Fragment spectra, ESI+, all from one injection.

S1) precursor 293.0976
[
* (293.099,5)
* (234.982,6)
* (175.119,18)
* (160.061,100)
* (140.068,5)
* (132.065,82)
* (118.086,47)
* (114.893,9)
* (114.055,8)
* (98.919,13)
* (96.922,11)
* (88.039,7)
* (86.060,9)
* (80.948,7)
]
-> C10H16N2O8, seen as [M+H]+; assigned to EDTA, O=C(O)CN(CCN(CC(=O)O)CC(=O)O)CC(=O)O. tR 0.3 min.
Ranked candidates for C10H16N2O8 [M+H]+: EDTA, O=C(O)CN(CCN(CC(=O)O)CC(=O)O)CC(=O)O 0.92; not listed 0.08
Peaks: 86.060 C4H8NO+; 88.039 C3H6NO2+; 114.055 C5H8NO2+; 118.086 C5H12NO2+; 132.065 C5H10NO3+; 160.061 C6H10NO4+; 293.099 C10H17N2O8+ precursor

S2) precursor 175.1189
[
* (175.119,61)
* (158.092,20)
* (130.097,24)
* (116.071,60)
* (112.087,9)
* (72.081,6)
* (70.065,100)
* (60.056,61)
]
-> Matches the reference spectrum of Arginine. Formula C6H14N4O2, ion [M+H]+, structure N=C(N)NCCCC(N)C(=O)O. tR 0.3 min.
Peaks: 70.065 C4H8N+; 72.081 C4H10N+; 112.087 C5H10N3+ (loss of CH5NO2); 116.071 C5H10NO2+ (loss of CH5N3); 130.097 C5H12N3O+ (loss of CH3NO); 158.092 C6H12N3O2+ (loss of NH3); 175.119 C6H15N4O2+ precursor

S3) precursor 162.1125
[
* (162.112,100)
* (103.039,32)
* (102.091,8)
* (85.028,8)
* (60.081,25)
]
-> Composition C7H16NO3+; not identified further. tR 0.3 min.
Peaks: 60.081 C3H10N+; 85.028 C4H5O2+ (loss of C3H11NO); 102.091 C5H12NO+ (loss of C2H4O2); 103.039 C4H7O3+ (loss of C3H9N); 162.112 C7H16NO3+ precursor

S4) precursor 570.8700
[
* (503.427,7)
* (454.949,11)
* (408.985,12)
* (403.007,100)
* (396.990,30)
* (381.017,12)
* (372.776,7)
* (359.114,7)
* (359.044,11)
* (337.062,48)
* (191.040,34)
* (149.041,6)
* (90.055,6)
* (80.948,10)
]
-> Unknown. tR 0.3 min.

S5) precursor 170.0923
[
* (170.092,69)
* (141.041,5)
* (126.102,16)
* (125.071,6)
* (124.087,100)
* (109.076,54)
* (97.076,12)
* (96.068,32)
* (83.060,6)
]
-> C7H11N3O2, seen as [M+H]+. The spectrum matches 3-methylhistidine, Cn1cncc1CC(N)C(=O)O (MSI level 2). The isomer 1-Methyl-L-histidine (Cn1cnc(CC(N)C(=O)O)c1) fits about as well. tR 0.3 min.
Peaks: 83.060 C4H7N2+ (loss of C3H5NO2); 97.076 C5H9N2+ (loss of C2H3NO2); 109.076 C6H9N2+ (loss of CH3NO2); 124.087 C6H10N3+ (loss of CH2O2); 125.071 C6H9N2O+ (loss of CH3NO); 126.102 C6H12N3+ (loss of CO2); 170.092 C7H12N3O2+ precursor

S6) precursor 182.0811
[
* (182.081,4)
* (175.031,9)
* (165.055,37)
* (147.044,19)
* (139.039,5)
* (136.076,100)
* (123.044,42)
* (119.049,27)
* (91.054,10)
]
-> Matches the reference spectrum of Tyrosine. Formula C9H11NO3, ion [M+H]+, structure NC(Cc1ccc(O)cc1)C(=O)O. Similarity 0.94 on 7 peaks. tR 0.3 min.
Peaks: 91.054 C7H7+ (loss of C2H5NO3); 119.049 C8H7O+ (loss of CH5NO2); 123.044 C7H7O2+ (loss of C2H5NO); 136.076 C8H10NO+ (loss of CH2O2); 147.044 C9H7O2+ (loss of H2O + NH3); 165.055 C9H9O3+ (loss of NH3); 182.081 C9H12NO3+ precursor

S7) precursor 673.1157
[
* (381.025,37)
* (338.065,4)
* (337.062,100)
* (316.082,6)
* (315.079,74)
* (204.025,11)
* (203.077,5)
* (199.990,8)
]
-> Unknown. tR 0.4 min.

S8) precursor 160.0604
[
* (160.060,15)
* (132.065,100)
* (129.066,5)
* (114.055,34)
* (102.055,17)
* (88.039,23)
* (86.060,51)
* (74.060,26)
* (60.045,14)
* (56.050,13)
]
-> Composition C6H10NO4+; not identified further. Possibly formed in the source. tR 0.4 min.
Peaks: 56.050 C3H6N+; 60.045 C2H6NO+; 74.060 C3H8NO+ (loss of C3H2O3); 86.060 C4H8NO+ (loss of C2H2O3); 88.039 C3H6NO2+ (loss of C3H4O2); 102.055 C4H8NO2+ (loss of C2H2O2); 114.055 C5H8NO2+ (loss of CH2O2); 132.065 C5H10NO3+ (loss of CO); 160.060 C6H10NO4+ precursor

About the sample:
Organism or sample type: Homo sapiens
MS platform: Q Exactive
Run details: sampling clock time: 11:15; clinical group: sleep deprivation; extract: methanol-water (4:1); method: C18 positive mode Q Exactive; material: blood plasma; time: Visit2
Project: ONR Primary - Human-Plasma
Tags: GNPS, metabolomics, sleep, humans
Repository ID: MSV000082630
